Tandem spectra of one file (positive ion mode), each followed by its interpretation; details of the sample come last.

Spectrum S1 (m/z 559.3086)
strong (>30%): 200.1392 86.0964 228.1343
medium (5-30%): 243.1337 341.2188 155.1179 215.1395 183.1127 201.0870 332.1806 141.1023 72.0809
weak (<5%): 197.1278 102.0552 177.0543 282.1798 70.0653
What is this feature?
Ion C24H43N6O9+, likely [M+H]+ of C24H42N6O9; structure open. Retention 2.7 min.
Fragment ions: 72.0809 C4H10N+; 86.0964 C5H12N+; 141.1023 C7H13N2O+; 155.1179 C8H15N2O+; 183.1127 C9H15N2O2+; 200.1392 C9H18N3O2+; 201.0870 C8H13N2O4+; 215.1395 C10H19N2O3+; 228.1343 C10H18N3O3+; 243.1337 C11H19N2O4+; 332.1806 C14H26N3O6+; 341.2188 C16H29N4O4+

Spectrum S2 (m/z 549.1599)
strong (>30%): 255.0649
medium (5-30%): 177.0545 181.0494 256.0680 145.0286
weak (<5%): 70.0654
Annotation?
Ion formula C26H29O13+; adduct and structure open. Retention 2.7 min.
Fragment ions: 145.0286 C9H5O2+; 177.0545 C10H9O3+; 181.0494 C9H9O4+; 255.0649 C15H11O4+

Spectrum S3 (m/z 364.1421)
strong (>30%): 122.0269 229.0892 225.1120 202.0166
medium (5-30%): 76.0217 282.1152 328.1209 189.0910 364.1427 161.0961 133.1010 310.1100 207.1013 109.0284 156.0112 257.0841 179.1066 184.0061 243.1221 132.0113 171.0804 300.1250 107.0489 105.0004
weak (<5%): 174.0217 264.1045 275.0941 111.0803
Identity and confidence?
Ion C15H26NO7S+, likely [M+H]+ of C15H25NO7S; structure open. Retention 2.8 min.
Fragment ions: 76.0217 C2H6NS+; 105.0004 C3H5O2S+; 107.0489 C7H7O+; 109.0284 C6H5O2+; 111.0803 C7H11O+; 122.0269 C3H8NO2S+; 132.0113 C4H6NO2S+; 133.1010 C10H13+; 156.0112 C6H6NO2S+; 161.0961 C11H13O+; 171.0804 C12H11O+; 174.0217 C6H8NO3S+; 179.1066 C11H15O2+; 184.0061 C7H6NO3S+; 189.0910 C12H13O2+; 202.0166 C7H8NO4S+; 207.1013 C12H15O3+; 225.1120 C12H17O4+; 229.0892 C11H17O3S+; 243.1221 C12H19O5+; 257.0841 C12H17O4S+; 264.1045 C14H18NO2S+; 275.0941 C12H19O5S+ (C3H7NO2 lost); 282.1152 C14H20NO3S+ (CH6O4 lost); 300.1250 C14H22NO4S+ (CH2O2 + H2O lost); 310.1100 C15H20NO4S+ (3 H2O lost); 328.1209 C15H22NO5S+ (2 H2O lost); 364.1427 C15H26NO7S+ precursor

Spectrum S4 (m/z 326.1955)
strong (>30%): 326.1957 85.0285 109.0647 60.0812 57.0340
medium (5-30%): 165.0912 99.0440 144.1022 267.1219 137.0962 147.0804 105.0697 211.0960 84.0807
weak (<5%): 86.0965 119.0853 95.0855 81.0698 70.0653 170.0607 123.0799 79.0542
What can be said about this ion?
acylcarnitine; CAR 10:3;O; C17H27NO5; [M+H]+. The places of the oxygens and of any double bond are not determined. Retention 2.8 min.
Fragment ions: 57.0340 C3H5O+; 60.0812 C3H10N+; 84.0807 C5H10N+; 85.0285 C4H5O2+; 86.0965 C5H12N+; 99.0440 C5H7O2+; 105.0697 C8H9+; 109.0647 C7H9O+; 137.0962 C9H13O+; 144.1022 C7H14NO2+; 147.0804 C10H11O+; 165.0912 C10H13O2+; 211.0960 C11H15O4+; 267.1219 C14H19O5+ (C3H9N lost); 326.1957 C17H28NO5+ precursor

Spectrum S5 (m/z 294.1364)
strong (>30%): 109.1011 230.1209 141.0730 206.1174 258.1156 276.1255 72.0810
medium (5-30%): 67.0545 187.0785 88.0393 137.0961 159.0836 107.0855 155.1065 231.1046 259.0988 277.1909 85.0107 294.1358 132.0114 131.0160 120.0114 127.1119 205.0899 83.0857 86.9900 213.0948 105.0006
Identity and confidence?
Ion C12H24NO5S+, likely [M+H]+ of C12H23NO5S; structure open. Retention 2.9 min.
Fragment ions: 67.0545 C5H7+; 72.0810 C4H10N+; 83.0857 C6H11+; 85.0107 C4H5S+; 86.9900 C3H3OS+; 88.0393 C3H6NO2+; 105.0006 C3H5O2S+; 107.0855 C8H11+; 109.1011 C8H13+; 120.0114 C3H6NO2S+; 127.1119 C8H15O+; 131.0160 C5H7O2S+; 132.0114 C4H6NO2S+; 137.0961 C9H13O+; 141.0730 C8H13S+; 155.1065 C9H15O2+; 159.0836 C8H15OS+; 187.0785 C9H15O2S+; 205.0899 C9H17O3S+ (C3H7NO2 lost); 206.1174 C12H16NO2+ (H8O3S lost); 213.0948 C11H17O2S+ (CH7NO3 lost); 230.1209 C11H20NO2S+ (CH2O2 + H2O lost); 231.1046 C11H19O3S+ (CH5NO2 lost); 258.1156 C12H20NO3S+ (2 H2O lost); 259.0988 C12H19O4S+ (H2O + NH3 lost); 276.1255 C12H22NO4S+ (H2O lost); 294.1358 C12H24NO5S+ precursor

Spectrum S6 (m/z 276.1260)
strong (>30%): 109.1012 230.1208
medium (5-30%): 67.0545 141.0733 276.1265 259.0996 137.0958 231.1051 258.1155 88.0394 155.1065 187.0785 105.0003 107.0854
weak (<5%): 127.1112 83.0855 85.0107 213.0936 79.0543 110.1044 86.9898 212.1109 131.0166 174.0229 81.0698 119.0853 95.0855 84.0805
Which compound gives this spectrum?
Ion formula C12H22NO4S+; adduct and structure open. May be an in-source fragment of S5. Retention 2.9 min.
Fragment ions: 67.0545 C5H7+; 88.0394 C3H6NO2+; 105.0003 C3H5O2S+; 107.0854 C8H11+; 109.1012 C8H13+; 127.1112 C8H15O+; 137.0958 C9H13O+; 141.0733 C8H13S+; 155.1065 C9H15O2+; 187.0785 C9H15O2S+ (C3H7NO2 lost); 230.1208 C11H20NO2S+ (CH2O2 lost); 231.1051 C11H19O3S+ (CH3NO lost); 258.1155 C12H20NO3S+ (H2O lost); 259.0996 C12H19O4S+ (NH3 lost); 276.1265 C12H22NO4S+ precursor

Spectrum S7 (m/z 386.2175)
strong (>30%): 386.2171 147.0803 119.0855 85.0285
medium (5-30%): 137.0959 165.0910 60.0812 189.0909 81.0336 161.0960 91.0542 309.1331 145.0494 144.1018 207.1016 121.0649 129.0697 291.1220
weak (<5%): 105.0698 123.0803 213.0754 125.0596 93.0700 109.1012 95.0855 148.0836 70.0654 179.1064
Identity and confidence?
Ion C19H32NO7+, likely [M+H]+ of C19H31NO7; structure open. Likely class: Fatty Acyls. Retention 2.9 min.
Fragment ions: 60.0812 C3H10N+; 81.0336 C5H5O+; 85.0285 C4H5O2+; 91.0542 C7H7+; 93.0700 C7H9+; 95.0855 C7H11+; 105.0698 C8H9+; 109.1012 C8H13+; 119.0855 C9H11+; 121.0649 C8H9O+; 123.0803 C8H11O+; 125.0596 C7H9O2+; 129.0697 C10H9+; 137.0959 C9H13O+; 144.1018 C7H14NO2+; 145.0494 C6H9O4+; 147.0803 C10H11O+; 161.0960 C11H13O+; 165.0910 C10H13O2+; 189.0909 C12H13O2+; 207.1016 C12H15O3+; 213.0754 C10H13O5+; 291.1220 C16H19O5+ (C3H13NO2 lost); 309.1331 C16H21O6+ (C3H11NO lost); 386.2171 C19H32NO7+ precursor

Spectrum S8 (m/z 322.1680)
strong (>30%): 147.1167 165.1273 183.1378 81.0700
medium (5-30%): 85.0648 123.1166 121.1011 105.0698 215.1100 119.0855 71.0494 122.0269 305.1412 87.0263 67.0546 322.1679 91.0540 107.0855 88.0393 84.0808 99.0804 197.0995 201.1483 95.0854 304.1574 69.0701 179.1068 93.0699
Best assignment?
Ion C14H28NO5S+, likely [M+H]+ of C14H27NO5S; structure open. Retention 2.9 min.
Fragment ions: 67.0546 C5H7+; 69.0701 C5H9+; 71.0494 C4H7O+; 81.0700 C6H9+; 84.0808 C5H10N+; 85.0648 C5H9O+; 87.0263 C4H7S+; 88.0393 C3H6NO2+; 91.0540 C7H7+; 93.0699 C7H9+; 95.0854 C7H11+; 99.0804 C6H11O+; 105.0698 C8H9+; 107.0855 C8H11+; 119.0855 C9H11+; 121.1011 C9H13+; 122.0269 C3H8NO2S+; 123.1166 C9H15+; 147.1167 C11H15+; 165.1273 C11H17O+; 179.1068 C11H15O2+; 183.1378 C11H19O2+; 197.0995 C11H17OS+; 201.1483 C11H21O3+; 215.1100 C11H19O2S+; 304.1574 C14H26NO4S+ (H2O lost); 305.1412 C14H25O5S+ (NH3 lost); 322.1679 C14H28NO5S+ precursor

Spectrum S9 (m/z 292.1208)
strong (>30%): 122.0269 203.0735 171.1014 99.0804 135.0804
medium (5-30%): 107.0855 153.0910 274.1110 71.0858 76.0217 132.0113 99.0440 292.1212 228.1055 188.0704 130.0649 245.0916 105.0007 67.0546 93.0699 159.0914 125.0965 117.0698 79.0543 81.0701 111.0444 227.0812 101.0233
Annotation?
Ion C12H22NO5S+, likely [M+H]+ of C12H21NO5S; structure open. Likely class: Carboxylic acids and derivatives. Retention 2.9 min.
Fragment ions: 67.0546 C5H7+; 71.0858 C5H11+; 76.0217 C2H6NS+; 79.0543 C6H7+; 81.0701 C6H9+; 93.0699 C7H9+; 99.0440 C5H7O2+; 99.0804 C6H11O+; 101.0233 C4H5O3+; 105.0007 C3H5O2S+; 107.0855 C8H11+; 111.0444 C6H7O2+; 117.0698 C9H9+; 122.0269 C3H8NO2S+; 125.0965 C8H13O+; 130.0649 C9H8N+; 132.0113 C4H6NO2S+; 135.0804 C9H11O+; 153.0910 C9H13O2+; 171.1014 C9H15O3+; 188.0704 C11H10NO2+; 203.0735 C9H15O3S+ (C3H7NO2 lost); 228.1055 C11H18NO2S+ (CH2O2 + H2O lost); 274.1110 C12H20NO4S+ (H2O lost); 292.1212 C12H22NO5S+ precursor

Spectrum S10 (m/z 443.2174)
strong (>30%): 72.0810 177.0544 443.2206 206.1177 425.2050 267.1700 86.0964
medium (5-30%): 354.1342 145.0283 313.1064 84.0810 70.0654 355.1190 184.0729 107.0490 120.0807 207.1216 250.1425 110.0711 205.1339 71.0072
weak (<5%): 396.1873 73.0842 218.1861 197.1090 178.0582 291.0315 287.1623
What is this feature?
Unassigned. Retention 3.0 min.

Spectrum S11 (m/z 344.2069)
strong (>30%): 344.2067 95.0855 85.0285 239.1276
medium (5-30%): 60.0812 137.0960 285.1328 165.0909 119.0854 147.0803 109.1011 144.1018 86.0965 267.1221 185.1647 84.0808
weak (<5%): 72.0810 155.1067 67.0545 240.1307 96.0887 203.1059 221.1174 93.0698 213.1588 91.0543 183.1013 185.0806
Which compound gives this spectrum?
CAR 10:2;O2, C17H29NO6, [M+H]+; acylcarnitine by its class-specific fragments. Retention 3.0 min.
Fragment ions: 60.0812 C3H10N+; 72.0810 C4H10N+; 84.0808 C5H10N+; 85.0285 C4H5O2+; 86.0965 C5H12N+; 95.0855 C7H11+; 109.1011 C8H13+; 119.0854 C9H11+; 137.0960 C9H13O+; 144.1018 C7H14NO2+; 147.0803 C10H11O+; 155.1067 C9H15O2+; 165.0909 C10H13O2+; 239.1276 C13H19O4+; 267.1221 C14H19O5+ (C3H11NO lost); 285.1328 C14H21O6+ (C3H9N lost); 344.2067 C17H30NO6+ precursor

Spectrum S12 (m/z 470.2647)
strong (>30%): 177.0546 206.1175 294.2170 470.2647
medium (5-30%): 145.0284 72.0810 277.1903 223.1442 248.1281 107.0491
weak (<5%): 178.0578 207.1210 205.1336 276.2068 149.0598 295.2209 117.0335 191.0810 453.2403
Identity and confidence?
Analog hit: Di-feruloyl-spermidine | COc1cc(C=CC(=O)NCCCCNCCCNC(=O)C=Cc2ccc(O)c(OC)c2)ccc1O | [M+H]+ | delta -27.9949 | -CO. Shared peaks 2, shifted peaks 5. Ion C26H36N3O5+, neutral C26H35N3O5. Treat the relationship as a lead only. Retention 3.0 min.
Fragment ions: 117.0335 C8H5O+; 145.0284 C9H5O2+; 149.0598 C9H9O2+; 177.0546 C10H9O3+; 206.1175 C12H16NO2+; 277.1903 C16H25N2O2+; 294.2170 C16H28N3O2+; 470.2647 C26H36N3O5+ precursor

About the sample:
Source: Mus musculus
Instrument: Q Exactive
Preparation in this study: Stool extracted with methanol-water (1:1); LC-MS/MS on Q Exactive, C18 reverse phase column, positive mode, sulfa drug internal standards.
Latitude and longitude as deposited: 42.06 N, 87.67 W
Time: surgery
Material: stool
Treatment: MV
Extract: methanol-water (1:1)
Strain: C57BL/6N
Sleep: ad libitum
Method: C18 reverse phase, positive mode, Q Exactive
Study: ONR Primary - Stool
Tags: sleep, GNPS, ONR, Stool, Metabolomics
Repository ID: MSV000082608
